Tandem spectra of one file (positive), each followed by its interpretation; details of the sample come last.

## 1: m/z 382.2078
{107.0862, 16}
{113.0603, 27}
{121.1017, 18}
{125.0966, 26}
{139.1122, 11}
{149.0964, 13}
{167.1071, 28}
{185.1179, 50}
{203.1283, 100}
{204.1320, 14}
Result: Likely formula C16H28O9 ([M+NH4]+, ion C16H32NO9+). (p = 0.99). Elutes at 5.7 min.
Peak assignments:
  203.1283 C10H19O4+
  185.1179 C10H17O3+
  167.1071 C10H15O2+
  149.0964 C10H13O+
  139.1122 C9H15O+
  125.0966 C8H13O+
  121.1017 C9H13+
  113.0603 C6H9O2+
  107.0862 C8H11+

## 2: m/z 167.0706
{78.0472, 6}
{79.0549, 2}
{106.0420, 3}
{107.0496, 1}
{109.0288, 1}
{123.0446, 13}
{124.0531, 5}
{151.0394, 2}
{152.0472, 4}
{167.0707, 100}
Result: Ion formula C9H11O3+; adduct and structure open. (p = 1.00). Elutes at 5.7 min.
Ranked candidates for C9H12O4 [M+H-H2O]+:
  COc1cc(CO)cc(OC)c1O 0.12
  not listed 0.88
Peak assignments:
  167.0707 C9H11O3+ (precursor)
  152.0472 C8H8O3+•
  151.0394 C8H7O3+ (loss of CH4)
  124.0531 C7H8O2+•
  123.0446 C7H7O2+ (loss of C2H4O)
  109.0288 C6H5O2+ (loss of C3H6O)
  107.0496 C7H7O+ (loss of C2H4O2)
  106.0420 C7H6O+•
  79.0549 C6H7+ (loss of C3H4O3)
  78.0472 C6H6+•

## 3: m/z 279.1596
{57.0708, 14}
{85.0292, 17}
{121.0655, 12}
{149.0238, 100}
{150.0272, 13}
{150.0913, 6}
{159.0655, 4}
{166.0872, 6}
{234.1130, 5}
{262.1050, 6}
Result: Likely formula C16H22O4 ([M+H]+, ion C16H23O4+). (p = 0.90). Elutes at 5.8 min.
Ranked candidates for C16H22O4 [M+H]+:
  Octyl hydrogen phthalate, CCCCCCCCOC(=O)c1ccccc1C(=O)O 0.10
  Diisobutyl phthalate, CC(C)COC(=O)c1ccccc1C(=O)OCC(C)C 0.05
  Dibutyl phthalate, CCCCOC(=O)c1ccccc1C(=O)OCCCC 0.04
  not listed 0.81
Peak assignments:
  159.0655 C7H11O4+
  149.0238 C8H5O3+
  121.0655 C8H9O+
  85.0292 C4H5O2+
  57.0708 C4H9+

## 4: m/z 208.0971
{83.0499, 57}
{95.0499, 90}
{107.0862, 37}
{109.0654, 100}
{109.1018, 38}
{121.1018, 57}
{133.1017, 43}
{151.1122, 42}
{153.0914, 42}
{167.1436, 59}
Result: Ion formula C11H14NO3+; adduct and structure open. (p = 1.00). Elutes at 5.8 min.
Peak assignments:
  153.0914 C9H13O2+ (loss of C2HNO)
  133.1017 C10H13+ (loss of CHNO3)
  121.1018 C9H13+ (loss of C2HNO3)
  109.1018 C8H13+ (loss of C3HNO3)
  109.0654 C7H9O+ (loss of C4H5NO2)
  107.0862 C8H11+
  95.0499 C6H7O+
  83.0499 C5H7O+

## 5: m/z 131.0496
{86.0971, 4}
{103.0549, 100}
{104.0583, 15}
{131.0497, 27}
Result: Ion formula C9H7O+; adduct and structure open. (p = 1.00). Elutes at 5.8 min.
Ranked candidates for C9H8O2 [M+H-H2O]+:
  Cinnamic acid, O=C(O)C=Cc1ccccc1 0.30
  not listed 0.70
Peak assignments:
  131.0497 C9H7O+ (precursor)
  103.0549 C8H7+ (loss of CO)

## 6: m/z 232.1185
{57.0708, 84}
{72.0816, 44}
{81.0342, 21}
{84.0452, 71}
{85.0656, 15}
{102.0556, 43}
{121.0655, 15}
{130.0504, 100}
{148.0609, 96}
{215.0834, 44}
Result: Likely formula C10H17NO5 ([M+H]+, ion C10H18NO5+). Likely class: Carboxylic acids and derivatives. (p = 1.00). Elutes at 5.8 min.
Peak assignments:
  148.0609 C5H10NO4+ (loss of C5H8O)
  130.0504 C5H8NO3+
  121.0655 C8H9O+
  102.0556 C4H8NO2+
  85.0656 C5H9O+
  84.0452 C4H6NO+
  81.0342 C5H5O+
  72.0816 C4H10N+
  57.0708 C4H9+

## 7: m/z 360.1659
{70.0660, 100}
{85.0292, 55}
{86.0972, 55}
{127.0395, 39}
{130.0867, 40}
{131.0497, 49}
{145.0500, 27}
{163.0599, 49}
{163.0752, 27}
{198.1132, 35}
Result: Ion formula C16H26NO8+; adduct and structure open. (p = 0.99). Elutes at 5.9 min.
Peak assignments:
  198.1132 C10H16NO3+
  163.0752 C10H11O2+
  145.0500 C6H9O4+
  131.0497 C9H7O+
  127.0395 C6H7O3+
  85.0292 C4H5O2+

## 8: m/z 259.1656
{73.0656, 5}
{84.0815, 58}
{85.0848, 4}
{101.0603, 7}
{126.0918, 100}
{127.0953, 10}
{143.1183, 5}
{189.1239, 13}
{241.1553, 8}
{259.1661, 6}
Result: Likely formula C12H22N2O4 ([M+H]+, ion C12H23N2O4+). (p = 0.99). Elutes at 5.9 min.
Ranked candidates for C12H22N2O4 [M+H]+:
  CCCC(=O)NC(CCCCNC(C)=O)C(=O)O (in silico) 0.20
  CCCC(=O)NCCCCC(NC(C)=O)C(=O)O (in silico) 0.04
  not listed 0.76
Peak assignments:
  259.1661 C12H23N2O4+ (precursor)
  241.1553 C12H21N2O3+ (loss of H2O)
  189.1239 C8H17N2O3+ (loss of C4H6O)
  143.1183 C7H15N2O+
  126.0918 C7H12NO+
  101.0603 C5H9O2+
  84.0815 C5H10N+
  73.0656 C4H9O+

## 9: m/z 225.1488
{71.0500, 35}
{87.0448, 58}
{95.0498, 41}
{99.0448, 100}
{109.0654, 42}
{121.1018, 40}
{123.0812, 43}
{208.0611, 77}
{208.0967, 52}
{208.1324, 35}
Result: Likely formula C13H20O3 ([M+H]+, ion C13H21O3+). (p = 0.94). Elutes at 5.9 min.
Peak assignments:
  123.0812 C8H11O+
  121.1018 C9H13+
  109.0654 C7H9O+
  99.0448 C5H7O2+
  95.0498 C6H7O+
  87.0448 C4H7O2+
  71.0500 C4H7O+

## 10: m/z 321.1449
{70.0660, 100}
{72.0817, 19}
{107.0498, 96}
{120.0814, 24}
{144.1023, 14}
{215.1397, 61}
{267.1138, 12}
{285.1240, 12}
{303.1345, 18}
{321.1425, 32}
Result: Ion formula C16H21N2O5+; adduct and structure open. (p = 0.99). Elutes at 5.9 min.
Peak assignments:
  321.1425 C16H21N2O5+ (precursor)
  285.1240 C16H17N2O3+ (loss of 2 H2O)
  267.1138 C16H15N2O2+ (loss of 3 H2O)
  144.1023 C7H14NO2+
  120.0814 C8H10N+
  107.0498 C7H7O+
  72.0817 C4H10N+
  70.0660 C4H8N+

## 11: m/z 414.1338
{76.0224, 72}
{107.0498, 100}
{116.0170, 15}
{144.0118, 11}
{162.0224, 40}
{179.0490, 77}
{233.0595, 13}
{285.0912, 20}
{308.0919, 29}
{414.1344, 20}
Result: C17H23N3O7S, seen as [M+H]+. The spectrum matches S-(4-Hydroxybenzyl)glutathione, NC(CCC(=O)NC(CSCc1ccc(O)cc1)C(=O)NCC(=O)O)C(=O)O (MSI level 2). Could also be C=CC=CC=CC(=O)NC(CCC(=O)NC(CS)C(=O)NCC(=O)O)C(=O)O. (Organic acids and derivatives / Carboxylic acids and derivatives). Elutes at 5.9 min.
Peak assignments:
  414.1344 C17H24N3O7S+ (precursor)
  308.0919 C10H18N3O6S+
  285.0912 C12H17N2O4S+
  179.0490 C5H11N2O3S+
  162.0224 C5H8NO3S+
  144.0118 C5H6NO2S+
  116.0170 C4H6NOS+
  107.0498 C7H7O+
  76.0224 C2H6NS+

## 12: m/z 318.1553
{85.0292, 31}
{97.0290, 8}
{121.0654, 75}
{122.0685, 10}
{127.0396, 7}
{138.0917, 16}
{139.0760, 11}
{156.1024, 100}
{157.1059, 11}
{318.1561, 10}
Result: Ion formula C14H24NO7+; adduct and structure open. (p = 1.00). Elutes at 5.9 min.
Peak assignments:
  318.1561 C14H24NO7+ (precursor)
  156.1024 C8H14NO2+
  139.0760 C8H11O2+
  138.0917 C8H12NO+
  127.0396 C6H7O3+
  121.0654 C8H9O+
  97.0290 C5H5O2+
  85.0292 C4H5O2+

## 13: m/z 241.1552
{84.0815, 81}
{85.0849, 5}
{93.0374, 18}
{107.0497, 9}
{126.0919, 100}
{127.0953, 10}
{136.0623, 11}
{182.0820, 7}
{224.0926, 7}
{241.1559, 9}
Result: Ion formula C12H21N2O3+; adduct and structure open. (p = 0.99). Elutes at 5.9 min.
Peak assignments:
  241.1559 C12H21N2O3+ (precursor)
  182.0820 C9H12NO3+ (loss of C3H9N)
  126.0919 C7H12NO+
  107.0497 C7H7O+
  84.0815 C5H10N+

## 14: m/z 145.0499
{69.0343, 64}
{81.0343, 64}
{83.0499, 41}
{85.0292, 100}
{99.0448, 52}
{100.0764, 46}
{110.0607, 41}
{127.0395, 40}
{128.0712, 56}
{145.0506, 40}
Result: Ion formula C6H9O4+; adduct and structure open. May be an in-source fragment. (p = 0.99). Elutes at 6.0 min.
Peak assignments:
  145.0506 C6H9O4+ (precursor)
  127.0395 C6H7O3+ (loss of H2O)
  99.0448 C5H7O2+ (loss of CH2O2)
  85.0292 C4H5O2+ (loss of C2H4O2)
  83.0499 C5H7O+ (loss of CH2O3)
  81.0343 C5H5O+ (loss of CH2O2 + H2O)
  69.0343 C4H5O+ (loss of C2H4O3)

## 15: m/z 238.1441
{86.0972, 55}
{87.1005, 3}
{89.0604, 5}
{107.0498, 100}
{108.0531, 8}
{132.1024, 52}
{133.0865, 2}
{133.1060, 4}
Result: Likely formula C13H19NO3 ([M+H]+, ion C13H20NO3+). Likely class: Carboxylic acids and derivatives. (p = 0.99). Elutes at 6.0 min.
Peak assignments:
  132.1024 C6H14NO2+
  107.0498 C7H7O+
  86.0972 C5H12N+

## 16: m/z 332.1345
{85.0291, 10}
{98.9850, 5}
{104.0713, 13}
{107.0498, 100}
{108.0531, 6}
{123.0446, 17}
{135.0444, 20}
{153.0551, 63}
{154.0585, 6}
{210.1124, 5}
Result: Likely formula C14H18O8 ([M+NH4]+, ion C14H22NO8+). (p = 0.98). Elutes at 6.0 min.
Peak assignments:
  153.0551 C8H9O3+
  135.0444 C8H7O2+
  123.0446 C7H7O2+
  107.0498 C7H7O+
  85.0291 C4H5O2+

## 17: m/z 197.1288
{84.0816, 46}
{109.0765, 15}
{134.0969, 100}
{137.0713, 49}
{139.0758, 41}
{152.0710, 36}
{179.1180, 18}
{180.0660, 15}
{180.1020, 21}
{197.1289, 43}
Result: Ion formula C10H17N2O2+; adduct and structure open. (p = 1.00). Elutes at 6.0 min.
Peak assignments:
  197.1289 C10H17N2O2+ (precursor)
  180.1020 C10H14NO2+ (loss of NH3)
  179.1180 C10H15N2O+ (loss of H2O)
  152.0710 C8H10NO2+ (loss of C2H7N)
  139.0758 C8H11O2+ (loss of C2H6N2)
  137.0713 C7H9N2O+ (loss of C3H8O)
  134.0969 C9H12N+ (loss of CH5NO2)
  109.0765 C6H9N2+ (loss of C4H8O2)
  84.0816 C5H10N+

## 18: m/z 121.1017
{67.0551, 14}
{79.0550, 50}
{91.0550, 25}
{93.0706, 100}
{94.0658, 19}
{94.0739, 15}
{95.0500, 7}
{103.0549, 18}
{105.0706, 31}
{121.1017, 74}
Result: Ion formula C9H13+; adduct and structure open. May be an in-source fragment. (p = 0.96). Elutes at 6.1 min.
Peak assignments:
  121.1017 C9H13+ (precursor)
  105.0706 C8H9+ (loss of CH4)
  93.0706 C7H9+ (loss of C2H4)
  91.0550 C7H7+ (loss of C2H6)
  79.0550 C6H7+ (loss of C3H6)
  67.0551 C5H7+ (loss of C4H6)

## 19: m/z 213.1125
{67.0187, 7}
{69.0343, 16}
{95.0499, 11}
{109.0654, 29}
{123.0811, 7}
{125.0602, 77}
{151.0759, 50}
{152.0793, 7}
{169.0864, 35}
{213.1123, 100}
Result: Likely formula C11H16O4 ([M+H]+, ion C11H17O4+). (p = 0.96). Elutes at 6.1 min.
Peak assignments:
  213.1123 C11H17O4+ (precursor)
  169.0864 C9H13O3+ (loss of C2H4O)
  151.0759 C9H11O2+ (loss of C2H6O2)
  125.0602 C7H9O2+ (loss of C4H8O2)
  123.0811 C8H11O+ (loss of C3H6O3)
  109.0654 C7H9O+
  95.0499 C6H7O+
  69.0343 C4H5O+
  67.0187 C4H3O+

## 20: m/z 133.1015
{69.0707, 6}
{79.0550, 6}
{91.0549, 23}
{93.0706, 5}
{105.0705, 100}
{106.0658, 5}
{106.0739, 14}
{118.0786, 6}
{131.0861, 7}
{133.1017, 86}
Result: Ion formula C10H13+; adduct and structure open. (p = 1.00). Elutes at 6.1 min.
Peak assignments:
  133.1017 C10H13+ (precursor)
  105.0705 C8H9+ (loss of C2H4)
  93.0706 C7H9+ (loss of C3H4)
  91.0549 C7H7+ (loss of C3H6)
  79.0550 C6H7+ (loss of C4H6)
  69.0707 C5H9+ (loss of C5H4)

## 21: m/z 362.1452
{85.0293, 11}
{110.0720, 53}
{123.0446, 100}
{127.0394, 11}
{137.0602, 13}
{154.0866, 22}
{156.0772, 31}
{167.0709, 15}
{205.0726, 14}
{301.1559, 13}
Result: Ion formula C15H24NO9+; adduct and structure open. (p = 0.94). Elutes at 6.1 min.
Peak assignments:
  205.0726 C8H13O6+
  167.0709 C9H11O3+
  154.0866 C8H12NO2+
  137.0602 C8H9O2+
  127.0394 C6H7O3+
  123.0446 C7H7O2+
  85.0293 C4H5O2+

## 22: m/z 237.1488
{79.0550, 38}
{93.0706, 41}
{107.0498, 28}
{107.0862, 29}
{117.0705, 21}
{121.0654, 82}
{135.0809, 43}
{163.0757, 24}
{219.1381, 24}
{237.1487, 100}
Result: Ion formula C14H21O3+; adduct and structure open. (p = 1.00). Elutes at 6.1 min.
Peak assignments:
  237.1487 C14H21O3+ (precursor)
  219.1381 C14H19O2+ (loss of H2O)
  163.0757 C10H11O2+ (loss of C4H10O)
  135.0809 C9H11O+
  121.0654 C8H9O+
  117.0705 C9H9+
  107.0862 C8H11+
  107.0498 C7H7O+
  93.0706 C7H9+
  79.0550 C6H7+

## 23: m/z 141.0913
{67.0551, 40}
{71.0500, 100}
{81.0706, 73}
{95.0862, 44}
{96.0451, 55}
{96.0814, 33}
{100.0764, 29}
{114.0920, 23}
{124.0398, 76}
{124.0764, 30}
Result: Ion formula C8H13O2+; adduct and structure open. (p = 1.00). Elutes at 6.1 min.
Peak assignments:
  95.0862 C7H11+ (loss of CH2O2)
  81.0706 C6H9+ (loss of C2H4O2)
  71.0500 C4H7O+ (loss of C4H6O)
  67.0551 C5H7+ (loss of C3H6O2)

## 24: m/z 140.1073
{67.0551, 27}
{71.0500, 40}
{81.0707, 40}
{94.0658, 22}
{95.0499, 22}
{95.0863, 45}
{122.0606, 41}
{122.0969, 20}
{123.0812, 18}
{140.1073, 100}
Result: Ion formula C8H14NO+; adduct and structure open. (p = 0.94). Elutes at 6.1 min.
Peak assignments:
  140.1073 C8H14NO+ (precursor)
  123.0812 C8H11O+ (loss of NH3)
  122.0969 C8H12N+ (loss of H2O)
  95.0863 C7H11+ (loss of CH3NO)
  95.0499 C6H7O+ (loss of C2H7N)
  94.0658 C6H8N+ (loss of C2H6O)
  81.0707 C6H9+ (loss of C2H5NO)
  71.0500 C4H7O+ (loss of C4H7N)
  67.0551 C5H7+ (loss of C3H7NO)

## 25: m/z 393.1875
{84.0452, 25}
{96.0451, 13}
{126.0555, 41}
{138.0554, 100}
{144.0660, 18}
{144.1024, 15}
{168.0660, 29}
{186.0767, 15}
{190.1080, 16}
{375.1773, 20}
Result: Likely formula C16H28N2O9 ([M+H]+, ion C16H29N2O9+). (p = 1.00). Elutes at 6.2 min.
Ranked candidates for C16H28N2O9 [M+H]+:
  CC(=O)NC1C(O)OC(CO)C(O)C1OC(C)C(=O)NC(C(=O)O)C(C)C (in silico) 0.10
  CC(=O)NC(C=O)C(OC(C)C(=O)NC(C(=O)O)C(C)C)C(O)C(O)CO (in silico) 0.03
  not listed 0.87
Peak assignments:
  375.1773 C16H27N2O8+ (loss of H2O)
  190.1080 C8H16NO4+
  186.0767 C8H12NO4+
  168.0660 C8H10NO3+
  144.1024 C7H14NO2+
  144.0660 C6H10NO3+
  138.0554 C7H8NO2+
  126.0555 C6H8NO2+
  96.0451 C5H6NO+
  84.0452 C4H6NO+

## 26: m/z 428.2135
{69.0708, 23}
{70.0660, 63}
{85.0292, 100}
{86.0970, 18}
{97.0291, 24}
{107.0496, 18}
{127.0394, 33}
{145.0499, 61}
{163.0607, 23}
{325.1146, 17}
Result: Ion formula C17H34NO11+; adduct and structure open. (p = 1.00). Elutes at 6.2 min.
Peak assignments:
  325.1146 C12H21O10+
  163.0607 C6H11O5+
  145.0499 C6H9O4+
  127.0394 C6H7O3+
  107.0496 C7H7O+
  97.0291 C5H5O2+
  85.0292 C4H5O2+
  69.0708 C5H9+

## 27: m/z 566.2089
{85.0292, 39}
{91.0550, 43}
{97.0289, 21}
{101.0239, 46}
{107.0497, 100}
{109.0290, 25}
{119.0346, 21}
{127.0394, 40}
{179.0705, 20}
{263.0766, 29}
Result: Likely formula C23H32O15 ([M+NH4]+, ion C23H36NO15+). (p = 0.98). Elutes at 6.2 min.
Peak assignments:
  263.0766 C10H15O8+
  179.0705 C10H11O3+
  127.0394 C6H7O3+
  119.0346 C4H7O4+
  109.0290 C6H5O2+
  107.0497 C7H7O+
  101.0239 C4H5O3+
  97.0289 C5H5O2+
  91.0550 C7H7+
  85.0292 C4H5O2+

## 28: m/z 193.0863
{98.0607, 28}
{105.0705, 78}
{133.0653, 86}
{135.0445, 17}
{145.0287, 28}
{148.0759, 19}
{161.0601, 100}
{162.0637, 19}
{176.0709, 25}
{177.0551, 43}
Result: Ion formula C11H13O3+; adduct and structure open. (p = 1.00). Elutes at 6.2 min.
Peak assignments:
  177.0551 C10H9O3+ (loss of CH4)
  161.0601 C10H9O2+ (loss of CH4O)
  145.0287 C9H5O2+ (loss of C2H8O)
  135.0445 C8H7O2+ (loss of C3H6O)
  133.0653 C9H9O+ (loss of C2H4O2)
  105.0705 C8H9+ (loss of C3H4O3)

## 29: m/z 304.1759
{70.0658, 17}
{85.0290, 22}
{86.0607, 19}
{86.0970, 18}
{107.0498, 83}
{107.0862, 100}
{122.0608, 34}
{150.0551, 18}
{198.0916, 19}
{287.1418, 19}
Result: Ion formula C14H26NO6+; adduct and structure open. (p = 0.98). Elutes at 6.3 min.
Peak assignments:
  150.0551 C8H8NO2+
  107.0862 C8H11+
  107.0498 C7H7O+
  85.0290 C4H5O2+

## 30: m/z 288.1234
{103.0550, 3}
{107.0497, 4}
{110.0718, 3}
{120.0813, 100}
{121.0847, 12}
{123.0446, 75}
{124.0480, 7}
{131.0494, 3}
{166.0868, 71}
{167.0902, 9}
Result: Likely formula C16H17NO4 ([M+H]+, ion C16H18NO4+). Likely class: Carboxylic acids and derivatives. (p = 0.98). Elutes at 6.4 min.
Peak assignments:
  166.0868 C9H12NO2+
  123.0446 C7H7O2+
  120.0813 C8H10N+

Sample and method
Organism or sample type: Cyrtopodium glutiniferum
Mass spectrometer: Q Exactive Plus
Preparation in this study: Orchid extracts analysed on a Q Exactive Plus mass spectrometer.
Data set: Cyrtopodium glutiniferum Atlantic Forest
